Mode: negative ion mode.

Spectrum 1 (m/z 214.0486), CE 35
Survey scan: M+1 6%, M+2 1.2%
78.9587 ... 100 [O3P- loss of C5H13NO3]
96.9690 ... 2
140.0114 ... 41 [C2H7NO4P- loss of C3H6O2]
152.9954 ... 12 [C3H6O5P- loss of C2H7NO]
171.0062 ... 1
214.0482 ... 21 [C5H13NO6P- precursor]
Interpretation: Composition C5H13NO6P-; not identified further. RT = 6.5 min

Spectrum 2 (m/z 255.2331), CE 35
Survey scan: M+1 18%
52.9730 ... 2
53.0013 ... 2
59.0135 ... 37 [C2H3O2- loss of C14H28]
78.9586 ... 10
91.0253 ... 2
96.9691 ... 2
255.2327 ... 100 [C16H31O2- precursor]
Interpretation: C16H31O2-; most likely C16H32O2 as [M-H]-. No structure assigned. RT = 6.5 min.
Candidates for C16H32O2 [M-H]-, with the chance of each: Palmitic acid, CCCCCCCCCCCCCCCC(=O)O 0.45; Tetradecyl acetate, CCCCCCCCCCCCCCOC(C)=O 0.05; 3,13-dimethyltetradecanoic acid, CC(C)CCCCCCCCCC(C)CC(=O)O 0.04; other 0.46

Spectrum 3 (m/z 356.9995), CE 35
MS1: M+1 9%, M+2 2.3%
78.9587 ... 37 [O3P-]
88.0905 ... 2
96.9692 ... 100 [H2O4P-]
101.9578 ... 2
114.8809 ... 2
138.9795 ... 9 [C2H4O5P-]
168.9904 ... 5 [C3H6O6P- loss of C3H9O7P]
199.0012 ... 5 [C4H8O7P- loss of C2H7O6P]
215.0302 ... 2
259.0223 ... 49 [C6H12O9P- loss of H3PO4]
263.0877 ... 2
264.7365 ... 3
Interpretation: Composition C6H15O13P2-; not identified further. RT = 6.5 min

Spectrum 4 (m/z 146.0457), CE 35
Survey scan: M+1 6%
60.0073 ... 7
77.1053 ... 7
102.0557 ... 100 [C4H8NO2- loss of CO2]
102.8604 ... 7
107.0497 ... 7
123.8700 ... 7
128.0346 ... 29 [C5H6NO3- loss of H2O]
146.0452 ... 16 [C5H8NO4- precursor]
Interpretation: Composition C5H8NO4-; not identified further. RT = 6.5 min

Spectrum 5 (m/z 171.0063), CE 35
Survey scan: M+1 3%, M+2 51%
59.0134 ... 2
78.9587 ... 100 [O3P- loss of C3H8O3]
89.9755 ... 2
96.9692 ... 28 [H2O4P- loss of C3H6O2]
137.8694 ... 2
139.9410 ... 2
171.0063 ... 2 [C3H8O6P- precursor]
Interpretation: Composition C3H8O6P-; not identified further. RT = 6.5 min

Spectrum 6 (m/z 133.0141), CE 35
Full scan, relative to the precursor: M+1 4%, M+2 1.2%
59.0136 ... 6 [C2H3O2- loss of C2H2O3]
71.0135 ... 100 [C3H3O2- loss of CH2O3]
72.9928 ... 27 [C2HO3- loss of C2H4O2]
78.9587 ... 11
89.0241 ... 7 [C3H5O3- loss of CO2]
96.9692 ... 11
115.0033 ... 91 [C4H3O4- loss of H2O]
133.0138 ... 19 [C4H5O5- precursor]
Interpretation: Composition C4H5O5-; not identified further. RT = 6.5 min

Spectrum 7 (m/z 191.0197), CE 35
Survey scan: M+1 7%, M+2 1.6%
57.0342 ... 8 [C3H5O- loss of C3H2O6]
59.0135 ... 2 [C2H3O2- acetate or sugar cross-ring ion]
67.0186 ... 7 [C4H3O- loss of C2H4O6]
85.0292 ... 32 [C4H5O2- loss of C2H2O5]
87.0084 ... 55 [C3H3O3- loss of C3H4O4]
111.0084 ... 100 [C5H3O3- loss of CH4O4]
129.0188 ... 5 [C5H5O4- loss of CH2O3]
173.0088 ... 1
191.0196 ... 5 [C6H7O7- precursor]
Interpretation: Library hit: Citric acid; C6H8O7; [M-H]-; O=C(O)CC(O)(CC(=O)O)C(=O)O. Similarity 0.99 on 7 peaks. RT = 6.5 min

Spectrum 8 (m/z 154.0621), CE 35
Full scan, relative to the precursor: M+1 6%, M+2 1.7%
59.0135 ... 39
67.0296 ... 16 [C3H3N2- loss of C3H5NO2]
78.9587 ... 17
80.0374 ... 23 [C4H4N2-•]
81.0454 ... 21 [C4H5N2- loss of C2H3NO2]
93.0454 ... 100 [C5H5N2- loss of CH3NO2]
96.9690 ... 9
108.0565 ... 12 [C5H6N3- loss of CH2O2]
109.9087 ... 9
110.0719 ... 18 [C5H8N3- loss of CO2]
136.0518 ... 9 [C6H6N3O- loss of H2O]
137.0352 ... 36 [C6H5N2O2- loss of NH3]
154.0620 ... 55 [C6H8N3O2- precursor]
Interpretation: Formula C6H9N3O2, ion [M-H]-. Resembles histidine (NC(Cc1cnc[nH]1)C(=O)O) but not peak for peak; possibly an isomer. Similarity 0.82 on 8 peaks. RT = 6.5 min

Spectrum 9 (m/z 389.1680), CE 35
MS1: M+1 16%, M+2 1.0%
59.0133 ... 12 [C2H3O2-]
72.9150 ... 3
78.9585 ... 15
78.9608 ... 3
81.9236 ... 3
88.0399 ... 9 [C3H6NO2-]
94.8935 ... 4
96.9691 ... 5
127.0871 ... 8 [C6H11N2O-]
128.0347 ... 16 [C5H6NO3-]
128.0715 ... 20 [C6H10NO2-]
145.0976 ... 9 [C6H13N2O2-]
155.0818 ... 5 [C7H11N2O2-]
171.0772 ... 10 [C7H11N2O3-]
189.0876 ... 100 [C7H13N2O4-]
199.0717 ... 14 [C8H11N2O4- loss of C7H14N2O4]
282.1094 ... 6 [C12H16N3O5- loss of C3H9NO3]
310.8061 ... 10
312.0153 ... 4
371.1562 ... 29 [C15H23N4O7- loss of H2O]
389.1673 ... 45 [C15H25N4O8- precursor]
Interpretation: C15H25N4O8-; most likely C15H26N4O8 as [M-H]-. No structure assigned. RT = 6.5 min.
Candidates for C15H26N4O8 [M-H]-, with the chance of each: alanyl-gamma-glutamyl-meso-diaminopimelic acid, CC(N)C(=O)NC(CCC(=O)NC(CCCC(N)C(=O)O)C(=O)O)C(=O)O 0.45; CC(N)C(=O)NC(CCC(=O)O)C(=O)NC(CCCC(N)C(=O)O)C(=O)O 0.17; other 0.38

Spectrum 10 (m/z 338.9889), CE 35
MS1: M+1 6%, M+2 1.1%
78.9587 ... 40 [O3P-]
96.9693 ... 100 [H2O4P-]
145.0380 ... 2
150.9798 ... 4 [C3H4O5P- loss of C3H9O7P]
158.9250 ... 5
166.1257 ... 2
172.9178 ... 2
176.9355 ... 4
180.0030 ... 2
231.2291 ... 2
241.0116 ... 4
281.0356 ... 2
285.7050 ... 2
303.8797 ... 2
314.1579 ... 2
336.6939 ... 2
338.9882 ... 7 [C6H13O12P2- precursor]
Interpretation: C6H13O12P2-; most likely C6H14O12P2 as [M-H]-. No structure assigned. Class: Organooxygen compounds. RT = 6.5 min.
Candidates for C6H14O12P2 [M-H]-, with the chance of each: Fosfructose, O=P(O)(O)OCC1OC(O)(COP(=O)(O)O)C(O)C1O 0.30; 1,6-di-O-phosphono-fructose, O=C(COP(=O)(O)O)C(O)C(O)C(O)COP(=O)(O)O 0.14; Fructose 2,6-bisphosphate, O=P(O)(O)OCC1OC(CO)(OP(=O)(O)O)C(O)C1O 0.13; other 0.43

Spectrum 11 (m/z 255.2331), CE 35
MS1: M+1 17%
59.0135 ... 55 [C2H3O2- loss of C14H28]
60.0166 ... 2
68.9042 ... 2
78.9584 ... 6
83.8933 ... 2
87.0138 ... 2
92.9106 ... 2
142.9713 ... 2
156.9907 ... 2
255.2327 ... 100 [C16H31O2- precursor]
Interpretation: C16H31O2-; most likely C16H32O2 as [M-H]-. No structure assigned. RT = 6.6 min.
Candidates for C16H32O2 [M-H]-, with the chance of each: Palmitic acid, CCCCCCCCCCCCCCCC(=O)O 0.45; Tetradecyl acetate, CCCCCCCCCCCCCCOC(C)=O 0.05; 3,13-dimethyltetradecanoic acid, CC(C)CCCCCCCCCC(C)CC(=O)O 0.04; other 0.46

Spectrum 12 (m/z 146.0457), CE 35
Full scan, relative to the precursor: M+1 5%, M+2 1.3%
57.0022 ... 7
57.8976 ... 7
65.9551 ... 8
93.9902 ... 8
102.0557 ... 100 [C4H8NO2- loss of CO2]
128.0348 ... 31 [C5H6NO3- loss of H2O]
146.0454 ... 9 [C5H8NO4- precursor]
Interpretation: Composition C5H8NO4-; not identified further. RT = 6.6 min

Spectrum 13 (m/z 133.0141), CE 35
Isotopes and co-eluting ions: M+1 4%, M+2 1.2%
59.0135 ... 6 [C2H3O2- loss of C2H2O3]
71.0135 ... 100 [C3H3O2- loss of CH2O3]
72.9928 ... 22 [C2HO3- loss of C2H4O2]
78.9587 ... 8
83.0219 ... 1
89.0240 ... 9 [C3H5O3- loss of CO2]
96.9694 ... 8
115.0033 ... 88 [C4H3O4- loss of H2O]
133.0138 ... 19 [C4H5O5- precursor]
Interpretation: Composition C4H5O5-; not identified further. RT = 6.6 min

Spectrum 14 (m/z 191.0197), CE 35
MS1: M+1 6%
57.0342 ... 11 [C3H5O- loss of C3H2O6]
59.0134 ... 17 [C2H3O2- acetate or sugar cross-ring ion]
67.0183 ... 6 [C4H3O- loss of C2H4O6]
68.9238 ... 5
77.0010 ... 5
85.0291 ... 28 [C4H5O2- loss of C2H2O5]
87.0084 ... 53 [C3H3O3- loss of C3H4O4]
106.0142 ... 5
111.0083 ... 100 [C5H3O3- loss of CH4O4]
147.8862 ... 4
Interpretation: Putatively Citric acid (C6H8O7, [M-H]-): O=C(O)CC(O)(CC(=O)O)C(=O)O. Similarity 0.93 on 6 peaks. RT = 6.6 min

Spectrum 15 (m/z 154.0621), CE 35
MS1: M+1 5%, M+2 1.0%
59.0136 ... 47
67.0296 ... 13 [C3H3N2- loss of C3H5NO2]
78.9587 ... 14
80.0376 ... 15 [C4H4N2-•]
81.0453 ... 21 [C4H5N2- loss of C2H3NO2]
93.0455 ... 100 [C5H5N2- loss of CH3NO2]
109.0406 ... 9 [C5H5N2O- loss of CH3NO]
110.0719 ... 18 [C5H8N3- loss of CO2]
136.0512 ... 20 [C6H6N3O- loss of H2O]
137.0352 ... 40 [C6H5N2O2- loss of NH3]
154.0617 ... 69 [C6H8N3O2- precursor]
Interpretation: Formula C6H9N3O2, ion [M-H]-. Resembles histidine (NC(Cc1cnc[nH]1)C(=O)O) but not peak for peak; possibly an isomer. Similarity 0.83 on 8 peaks. RT = 6.6 min

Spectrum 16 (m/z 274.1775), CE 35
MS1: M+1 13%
58.0294 ... 1
59.0135 ... 100 [C2H3O2-]
78.9587 ... 1
214.1556 ... 2
Interpretation: Composition C12H24N3O4-; not identified further. RT = 6.6 min

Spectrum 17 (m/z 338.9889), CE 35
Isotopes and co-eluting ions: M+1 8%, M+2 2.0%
58.0008 ... 3
60.9670 ... 2
66.0486 ... 2
78.9587 ... 43 [O3P-]
89.9986 ... 3
96.9692 ... 100 [H2O4P-]
131.1746 ... 2
138.9797 ... 5 [C2H4O5P-]
158.9247 ... 8
176.9356 ... 4
225.2235 ... 3
241.0116 ... 8 [C6H10O8P- loss of H3PO4]
336.6578 ... 2
Interpretation: C6H13O12P2-; most likely C6H14O12P2 as [M-H]-. No structure assigned. RT = 6.6 min.
Candidates for C6H14O12P2 [M-H]-, with the chance of each: Fosfructose, O=P(O)(O)OCC1OC(O)(COP(=O)(O)O)C(O)C1O 0.30; 1,6-di-O-phosphono-fructose, O=C(COP(=O)(O)O)C(O)C(O)C(O)COP(=O)(O)O 0.14; Fructose 2,6-bisphosphate, O=P(O)(O)OCC1OC(CO)(OP(=O)(O)O)C(O)C1O 0.13; other 0.43

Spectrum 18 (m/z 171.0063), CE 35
56.9170 ... 3
62.9274 ... 3
76.1058 ... 3
78.9587 ... 100 [O3P- loss of C3H8O3]
96.9693 ... 33 [H2O4P- loss of C3H6O2]
149.9999 ... 5
150.0069 ... 5
150.1384 ... 3
Interpretation: Composition C3H8O6P-; not identified further. RT = 6.6 min

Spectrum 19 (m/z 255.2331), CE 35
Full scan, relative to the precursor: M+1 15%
59.0135 ... 67 [C2H3O2- loss of C14H28]
78.9586 ... 4
96.9692 ... 5
156.9899 ... 4
255.2326 ... 100 [C16H31O2- precursor]
Interpretation: C16H31O2-; most likely C16H32O2 as [M-H]-. No structure assigned. RT = 6.6 min.
Candidates for C16H32O2 [M-H]-, with the chance of each: Palmitic acid, CCCCCCCCCCCCCCCC(=O)O 0.45; Tetradecyl acetate, CCCCCCCCCCCCCCOC(C)=O 0.05; 3,13-dimethyltetradecanoic acid, CC(C)CCCCCCCCCC(C)CC(=O)O 0.04; other 0.46

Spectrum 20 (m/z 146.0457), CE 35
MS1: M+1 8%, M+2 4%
58.0512 ... 11
78.0764 ... 13
102.0558 ... 100 [C4H8NO2- loss of CO2]
128.0348 ... 49 [C5H6NO3- loss of H2O]
Interpretation: Composition C5H8NO4-; not identified further. RT = 6.7 min

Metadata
Sample origin: Vibrio cholerae
MS platform: Thermo Fusion Orbitrap
Method: hilic neg
Material: bacterial cells
Strain: N16961 background
Run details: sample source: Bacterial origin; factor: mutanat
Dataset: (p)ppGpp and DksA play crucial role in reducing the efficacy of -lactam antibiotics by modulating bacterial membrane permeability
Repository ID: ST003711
